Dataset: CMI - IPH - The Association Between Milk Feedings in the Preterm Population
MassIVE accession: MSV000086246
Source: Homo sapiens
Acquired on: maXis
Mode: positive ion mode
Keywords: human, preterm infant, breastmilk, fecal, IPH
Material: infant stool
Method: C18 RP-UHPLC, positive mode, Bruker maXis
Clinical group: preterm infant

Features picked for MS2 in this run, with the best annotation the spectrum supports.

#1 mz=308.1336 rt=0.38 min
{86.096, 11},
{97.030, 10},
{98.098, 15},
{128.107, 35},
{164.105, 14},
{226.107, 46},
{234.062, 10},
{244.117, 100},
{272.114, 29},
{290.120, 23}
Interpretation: Likely formula C12H21NO8 ([M+H]+, ion C12H22NO8+). Likely class: Carboxylic acids and derivatives. Estimated probability 0.96.
Fragment ions: 86.096 C5H12N+; 98.098 C6H12N+; 128.107 C7H14NO+ (loss of C5H8O7); 226.107 C11H16NO4+ (loss of CH6O4); 234.062 C8H12NO7+ (loss of C4H10O); 244.117 C11H18NO5+ (loss of CH2O2 + H2O); 272.114 C12H18NO6+ (loss of 2 H2O)
Possible structures for C12H21NO8 [M+H]+ (probability): CC(C)CC(NC(=O)C1OC(O)C(O)C(O)C1O)C(=O)O (in silico) 0.16; CC(C)CC(NC(=O)C(O)C(O)C(O)C(O)C=O)C(=O)O (in silico) 0.05; something else 0.79

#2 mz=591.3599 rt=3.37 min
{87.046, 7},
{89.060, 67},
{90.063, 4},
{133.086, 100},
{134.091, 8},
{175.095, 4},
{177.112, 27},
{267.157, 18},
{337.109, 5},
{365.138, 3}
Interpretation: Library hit: HO-PEG13-OH; C26H54O14; [M+H]+; OCCOCCOCCOCCOCCOCCOCCOCCOCCOCCOCCOCCOCCO.
Fragment ions: 89.060 C4H9O2+ (piece *CCOCCO); 133.086 C6H13O3+ (piece *CCOCCOCCO); 177.112 C8H17O4+ (piece *CCOCCOCCOCCO)

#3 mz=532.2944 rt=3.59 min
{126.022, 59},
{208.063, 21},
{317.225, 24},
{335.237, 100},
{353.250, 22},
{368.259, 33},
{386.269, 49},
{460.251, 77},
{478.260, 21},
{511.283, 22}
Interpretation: Likely formula C26H45NO8S ([M+H]+, ion C26H46NO8S+). Likely class: Steroids and steroid derivatives. Estimated probability 0.93.
Fragment ions: 126.022 C2H8NO3S+; 208.063 C7H14NO4S+; 317.225 C24H29+; 335.237 C24H31O+ (loss of C2H15NO7S); 368.259 C24H34NO2+ (loss of C2H12O6S); 386.269 C24H36NO3+ (loss of C2H10O5S); 460.251 C26H38NO4S+ (loss of H8O4); 478.260 C26H40NO5S+ (loss of 3 H2O)
Possible structures for C26H45NO8S [M+H]+ (probability): CC(CCC(=O)NCCS(=O)(=O)O)C1CCC2(O)C3C(O)CC4CC(O)CC(O)C4(C)C3CCC12C 0.04; CC(CCC(=O)NCCS(=O)(=O)O)C1CCC2C3C(O)C(O)C4CC(O)CCC4(C)C3CC(O)C12C (in silico) 0.03; CC(CCC(=O)NCCS(=O)(=O)O)C1CCC2C3C(O)CC4CC(O)CC(O)C4(C)C3CC(O)C12C (in silico) 0.03; something else 0.90

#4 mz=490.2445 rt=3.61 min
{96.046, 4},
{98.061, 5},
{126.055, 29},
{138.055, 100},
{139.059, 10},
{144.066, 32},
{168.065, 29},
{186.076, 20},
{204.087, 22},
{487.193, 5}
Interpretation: Likely formula C26H35NO8 ([M+H]+, ion C26H36NO8+). Estimated probability 0.97.
Fragment ions: 96.046 C5H6NO+; 98.061 C5H8NO+; 126.055 C6H8NO2+; 138.055 C7H8NO2+; 144.066 C6H10NO3+; 168.065 C8H10NO3+; 186.076 C8H12NO4+; 204.087 C8H14NO5+
Possible structures for C26H35NO8 [M+H]+ (probability): CC(=O)NC1C(OC2CC(=O)C3(C)CCC4c5ccc(O)cc5CCC4C23)OC(CO)C(O)C1O 0.17; CC(=O)NC1C(OC2CC3C4CCc5cc(O)ccc5C4CCC3(C)C2=O)OC(CO)C(O)C1O (in silico) 0.06; something else 0.77

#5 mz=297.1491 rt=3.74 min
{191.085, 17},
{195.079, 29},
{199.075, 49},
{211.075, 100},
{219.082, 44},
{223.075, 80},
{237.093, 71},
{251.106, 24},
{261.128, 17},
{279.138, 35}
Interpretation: Ion formula C19H21O3+; adduct and structure open. Estimated probability 1.00.
Fragment ions: 191.085 C15H11+ (loss of C4H10O3); 199.075 C13H11O2+ (loss of C6H10O); 211.075 C14H11O2+ (loss of C5H10O); 219.082 C16H11O+ (loss of C3H10O2); 223.075 C15H11O2+ (loss of C4H10O); 237.093 C16H13O2+ (loss of C3H8O); 251.106 C17H15O2+ (loss of C2H6O); 261.128 C19H17O+ (loss of 2 H2O); 279.138 C19H19O2+ (loss of H2O)

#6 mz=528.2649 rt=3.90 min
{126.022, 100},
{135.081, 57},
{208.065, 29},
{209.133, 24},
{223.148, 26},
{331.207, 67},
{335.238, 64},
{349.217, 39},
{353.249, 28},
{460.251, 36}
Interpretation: Likely formula C26H41NO8S ([M+H]+, ion C26H42NO8S+). Estimated probability 0.77.
Fragment ions: 126.022 C2H8NO3S+; 135.081 C9H11O+; 208.065 C7H14NO4S+; 209.133 C16H17+; 223.148 C17H19+; 349.217 C24H29O2+ (loss of C2H13NO6S)

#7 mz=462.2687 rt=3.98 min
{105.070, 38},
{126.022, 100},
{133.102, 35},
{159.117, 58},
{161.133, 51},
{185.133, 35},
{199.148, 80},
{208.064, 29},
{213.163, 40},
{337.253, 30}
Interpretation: Level 3: related to the [M+H-2H2O]+ ion of Taurodeoxycholic acid, CC(CCC(=O)NCCS(=O)(=O)O)C1CCC2C3CCC4CC(O)CCC4(C)C3CC(O)C12C, with -H2 (-2.0157 Da). 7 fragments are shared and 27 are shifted. Ion formula C26H40NO4S+. The link is tentative.
Fragment ions: 105.070 C8H9+; 126.022 C2H8NO3S+; 133.102 C10H13+; 159.117 C12H15+; 161.133 C12H17+; 185.133 C14H17+; 199.148 C15H19+; 208.064 C7H14NO4S+; 213.163 C16H21+; 337.253 C24H33O+ (loss of C2H7NO3S)

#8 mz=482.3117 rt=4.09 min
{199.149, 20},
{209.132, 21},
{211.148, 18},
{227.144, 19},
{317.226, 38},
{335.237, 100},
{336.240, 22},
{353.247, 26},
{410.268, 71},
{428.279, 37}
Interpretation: Likely formula C26H43NO7 ([M+H]+, ion C26H44NO7+). Likely class: Steroids and steroid derivatives. Estimated probability 0.97.
Fragment ions: 199.149 C15H19+; 209.132 C16H17+; 211.148 C16H19+; 227.144 C16H19O+; 317.226 C24H29+ (loss of C2H15NO7); 335.237 C24H31O+ (loss of C2H13NO6); 353.247 C24H33O2+ (loss of C2H11NO5); 410.268 C26H36NO3+ (loss of H8O4); 428.279 C26H38NO4+ (loss of 3 H2O)
Possible structures for C26H43NO7 [M+H]+ (probability): CC(CCC(=O)NCC(=O)O)C1CCC2C3C(O)CC4C(O)C(O)CCC4(C)C3CC(O)C12C 0.06; CC(CCC(=O)NCC(=O)O)C1CCC2C3C(O)C(O)C4CC(O)CCC4(C)C3CC(O)C12C (in silico) 0.05; CC(CCC(=O)NCC(=O)O)C1CCC2C3C(O)CC4CC(O)CC(O)C4(C)C3CC(O)C12C (in silico) 0.03; something else 0.86

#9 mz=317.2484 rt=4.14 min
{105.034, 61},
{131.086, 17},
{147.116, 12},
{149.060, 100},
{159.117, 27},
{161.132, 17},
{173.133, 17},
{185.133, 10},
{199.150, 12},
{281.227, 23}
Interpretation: Ion formula C21H33O2+; adduct and structure open. Estimated probability 0.97.
Fragment ions: 105.034 C7H5O+; 131.086 C10H11+ (loss of C11H22O2); 147.116 C11H15+ (loss of C10H18O2); 149.060 C9H9O2+ (loss of C12H24); 159.117 C12H15+ (loss of C9H18O2); 161.132 C12H17+ (loss of C9H16O2); 173.133 C13H17+ (loss of C8H16O2); 185.133 C14H17+ (loss of C7H16O2); 281.227 C21H29+ (loss of 2 H2O)

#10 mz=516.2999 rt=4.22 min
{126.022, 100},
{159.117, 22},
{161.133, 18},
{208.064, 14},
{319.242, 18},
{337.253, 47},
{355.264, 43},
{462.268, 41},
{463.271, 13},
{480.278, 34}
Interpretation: Likely formula C26H45NO7S ([M+H]+, ion C26H46NO7S+). Estimated probability 0.99.
Fragment ions: 126.022 C2H8NO3S+; 159.117 C12H15+; 161.133 C12H17+; 208.064 C7H14NO4S+; 319.242 C24H31+ (loss of C2H15NO7S); 337.253 C24H33O+ (loss of C2H13NO6S); 355.264 C24H35O2+ (loss of C2H11NO5S); 462.268 C26H40NO4S+ (loss of 3 H2O); 480.278 C26H42NO5S+ (loss of 2 H2O)
Possible structures for C26H45NO7S [M+H]+ (probability): taurohyocholic acid, CC(CCC(=O)NCCS(=O)(=O)O)C1CCC2C3C(O)C(O)C4CC(O)CCC4(C)C3CCC12C 0.30; CC(CCC(=O)NCCS(=O)(=O)O)C1CCC2C3(O)CCC4CC(O)CCC4(C)C3CC(O)C12C 0.05; CC(CCC(=O)NCCS(=O)(=O)O)C1CCC2C3CC(O)C4CC(O)CCC4(C)C3CC(O)C12C 0.03; something else 0.62

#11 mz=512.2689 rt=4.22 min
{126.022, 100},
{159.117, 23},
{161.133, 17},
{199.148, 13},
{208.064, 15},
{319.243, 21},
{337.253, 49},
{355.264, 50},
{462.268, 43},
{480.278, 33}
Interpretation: Ion formula C26H42NO7S+; adduct and structure open. Likely class: Steroids and steroid derivatives. Estimated probability 0.99.
Fragment ions: 126.022 C2H8NO3S+; 159.117 C12H15+; 161.133 C12H17+; 199.148 C15H19+; 208.064 C7H14NO4S+; 319.243 C24H31+ (loss of C2H11NO7S); 337.253 C24H33O+ (loss of C2H9NO6S); 355.264 C24H35O2+ (loss of C2H7NO5S)

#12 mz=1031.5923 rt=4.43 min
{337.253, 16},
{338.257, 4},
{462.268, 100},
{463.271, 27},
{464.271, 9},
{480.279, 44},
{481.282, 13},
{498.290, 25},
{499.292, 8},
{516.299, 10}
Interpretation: Ion formula C52H91N2O14S2+; adduct and structure open. Likely class: Steroids and steroid derivatives. Estimated probability 1.00.
Possible structures for C26H45NO7S [2M+H]+ (probability): Taurocholic acid, CC(CCC(=O)NCCS(=O)(=O)O)C1CCC2C3C(O)CC4CC(O)CCC4(C)C3CC(O)C12C 0.30; CC1CC(O)CC2CC(O)C3C(CC(O)C4(C)C(C(C)CCC(=O)NCCS(=O)(=O)O)CCC34)C12 0.03; something else 0.67

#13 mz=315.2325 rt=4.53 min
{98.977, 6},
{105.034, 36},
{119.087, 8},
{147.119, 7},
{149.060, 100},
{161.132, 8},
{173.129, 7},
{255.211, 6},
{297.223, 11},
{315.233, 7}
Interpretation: Best ion formula, uncertain: C21H31O2+. Estimated probability 0.71.
Fragment ions: 105.034 C7H5O+; 119.087 C9H11+ (loss of C12H20O2); 149.060 C9H9O2+ (loss of C12H22); 161.132 C12H17+ (loss of C9H14O2); 255.211 C19H27+ (loss of C2H4O2); 297.223 C21H29O+ (loss of H2O); 315.233 precursor

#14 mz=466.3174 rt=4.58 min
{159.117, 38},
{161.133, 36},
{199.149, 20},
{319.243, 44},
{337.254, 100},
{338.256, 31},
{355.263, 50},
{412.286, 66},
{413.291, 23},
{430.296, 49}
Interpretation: Neutral formula C26H43NO6 ([M+H]+); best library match glycohyocholic acid, SMILES C1CC(C(C)CCC(=O)NCC(=O)O)C2(C)CCC3C(C(O)C(O)C4CC(O)CCC43C)C12. Stereochemistry is not determined. Compound class: Steroids and steroid derivatives.
Fragment ions: 159.117 C12H15+; 161.133 C12H17+; 199.149 C15H19+; 319.243 C24H31+ (loss of C2H13NO6); 337.254 C24H33O+ (loss of C2H11NO5); 355.263 C24H35O2+ (loss of C2H9NO4); 412.286 C26H38NO3+ (loss of 3 H2O); 430.296 C26H40NO4+ (loss of 2 H2O)

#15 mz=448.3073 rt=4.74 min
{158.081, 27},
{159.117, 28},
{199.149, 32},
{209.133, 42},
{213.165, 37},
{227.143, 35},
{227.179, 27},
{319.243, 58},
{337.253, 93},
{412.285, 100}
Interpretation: Putatively glycocholic acid (C26H43NO6, [M+H-H2O]+): CC(CCC(=O)NCC(=O)O)C1CCC2C3C(O)CC4CC(O)CCC4(C)C3CC(O)C12C. Belongs to Lipids and lipid-like molecules > Steroids and steroid derivatives.
Fragment ions: 158.081 C7H12NO3+ (piece *C(C)CCC(=O)NCC(=O)O); 159.117 C12H15+; 199.149 C15H19+; 209.133 C16H17+; 213.165 C16H21+; 227.143 C16H19O+; 227.179 C17H23+; 319.243 C24H31+ (loss of C2H11NO5); 337.253 C24H33O+ (loss of C2H9NO4); 412.285 C26H38NO3+ (loss of 2 H2O)

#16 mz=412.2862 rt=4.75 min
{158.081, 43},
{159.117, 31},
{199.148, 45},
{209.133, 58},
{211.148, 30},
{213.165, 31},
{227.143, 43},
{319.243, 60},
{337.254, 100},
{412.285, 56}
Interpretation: Ion formula C26H38NO3+; adduct and structure open. May be an in-source fragment. Estimated probability 0.94.
Fragment ions: 158.081 C7H12NO3+; 159.117 C12H15+; 199.148 C15H19+; 209.133 C16H17+; 211.148 C16H19+; 213.165 C16H21+ (loss of C10H17NO3); 227.143 C16H19O+ (loss of C10H19NO2); 319.243 C24H31+ (loss of C2H7NO3); 337.254 C24H33O+ (loss of C2H5NO2); 412.285 precursor

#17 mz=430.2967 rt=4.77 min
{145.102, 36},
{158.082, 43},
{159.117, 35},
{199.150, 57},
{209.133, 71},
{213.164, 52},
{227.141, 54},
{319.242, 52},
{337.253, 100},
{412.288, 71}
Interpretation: Ion formula C26H40NO4+; adduct and structure open. Likely class: Steroids and steroid derivatives. Estimated probability 1.00.
Fragment ions: 145.102 C11H13+; 158.082 C7H12NO3+; 159.117 C12H15+; 199.150 C15H19+; 209.133 C16H17+; 213.164 C16H21+; 319.242 C24H31+ (loss of C2H9NO4); 337.253 C24H33O+ (loss of C2H7NO3); 412.288 C26H38NO3+ (loss of H2O)

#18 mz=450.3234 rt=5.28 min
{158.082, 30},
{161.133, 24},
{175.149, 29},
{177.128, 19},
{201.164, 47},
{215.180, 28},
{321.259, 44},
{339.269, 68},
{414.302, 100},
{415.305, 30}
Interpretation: Level 2: Glycoursodeoxycholic acid | C26H43NO5 | [M+H]+ | CC(CCC(=O)NCC(=O)O)C1CCC2C3C(O)CC4CC(O)CCC4(C)C3CCC12C Could also be glycodeoxycholic acid (CC(CCC(=O)NCC(=O)O)C1CCC2C3CCC4CC(O)CCC4(C)C3CC(O)C12C). Belongs to Steroids and steroid derivatives.
Fragment ions: 158.082 C7H12NO3+; 161.133 C12H17+; 175.149 C13H19+; 177.128 C12H17O+; 201.164 C15H21+; 215.180 C16H23+; 321.259 C24H33+ (loss of C2H11NO5); 339.269 C24H35O+ (loss of C2H9NO4); 414.302 C26H40NO3+ (loss of 2 H2O)

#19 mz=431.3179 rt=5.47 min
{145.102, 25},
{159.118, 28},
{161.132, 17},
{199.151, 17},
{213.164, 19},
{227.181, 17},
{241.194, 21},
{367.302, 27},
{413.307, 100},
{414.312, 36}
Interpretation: Ion formula C27H43O4+; adduct and structure open. Likely class: Steroids and steroid derivatives. Estimated probability 1.00.
Fragment ions: 145.102 C11H13+; 159.118 C12H15+; 161.132 C12H17+; 213.164 C16H21+; 227.181 C17H23+; 241.194 C18H25+ (loss of C9H18O4); 367.302 C26H39O+ (loss of CH2O2 + H2O); 413.307 C27H41O3+ (loss of H2O)

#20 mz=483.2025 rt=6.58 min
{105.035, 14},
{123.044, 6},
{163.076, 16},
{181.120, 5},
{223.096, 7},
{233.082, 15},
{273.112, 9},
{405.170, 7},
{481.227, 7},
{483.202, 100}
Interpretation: Unassigned.

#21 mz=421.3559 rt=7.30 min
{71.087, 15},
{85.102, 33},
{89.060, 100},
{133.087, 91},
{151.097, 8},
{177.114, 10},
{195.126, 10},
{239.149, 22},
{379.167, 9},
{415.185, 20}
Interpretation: Likely formula C23H48O6 ([M+H]+, ion C23H49O6+). Likely class: Organooxygen compounds. Estimated probability 0.95.
Fragment ions: 71.087 C5H11+; 85.102 C6H13+; 151.097 C6H15O4+; 239.149 C10H23O6+ (loss of C13H26)
Possible structures for C23H48O6 [M+H]+ (probability): 2-[2-[2-[2-(2-tridecoxyethoxy)ethoxy]ethoxy]ethoxy]ethanol, CCCCCCCCCCCCCOCCOCCOCCOCCOCCO 0.47; CC(C)CC(C)CC(C)CC(C)COCCOCCOCCOCCOCCO 0.04; something else 0.49

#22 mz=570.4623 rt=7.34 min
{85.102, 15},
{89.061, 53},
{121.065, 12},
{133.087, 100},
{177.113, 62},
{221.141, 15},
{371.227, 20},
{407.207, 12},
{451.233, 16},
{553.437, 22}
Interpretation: Likely formula C29H60O9 ([M+NH4]+, ion C29H64NO9+). Estimated probability 0.94.
Fragment ions: 85.102 C6H13+; 89.061 C4H9O2+; 121.065 C8H9O+; 133.087 C6H13O3+; 177.113 C8H17O4+; 221.141 C13H19NO2+•; 371.227 C16H35O9+ (loss of C13H29N)
Possible structures for C29H60O9 [M+NH4]+ (probability): CCCCCCCCCCCCCOCCOCCOCCOCCOCCOCCOCCOCCO 0.11; CC(C)CCCCCCCCCCOCCOCCOCCOCCOCCOCCOCCOCCO 0.03; something else 0.86

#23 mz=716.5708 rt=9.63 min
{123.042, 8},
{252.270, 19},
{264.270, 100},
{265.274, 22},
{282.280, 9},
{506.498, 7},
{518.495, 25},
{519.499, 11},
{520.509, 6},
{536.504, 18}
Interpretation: Level 3: C40H77NO9 | [M+H]+ | HexCer 34:1;O3 or isomer.
Fragment ions: 252.270 C17H34N+; 264.270 C18H34N+; 282.280 C18H36NO+; 520.509 C34H66NO2+ (loss of C6H12O7); 536.504 C34H66NO3+ (loss of C6H12O6)
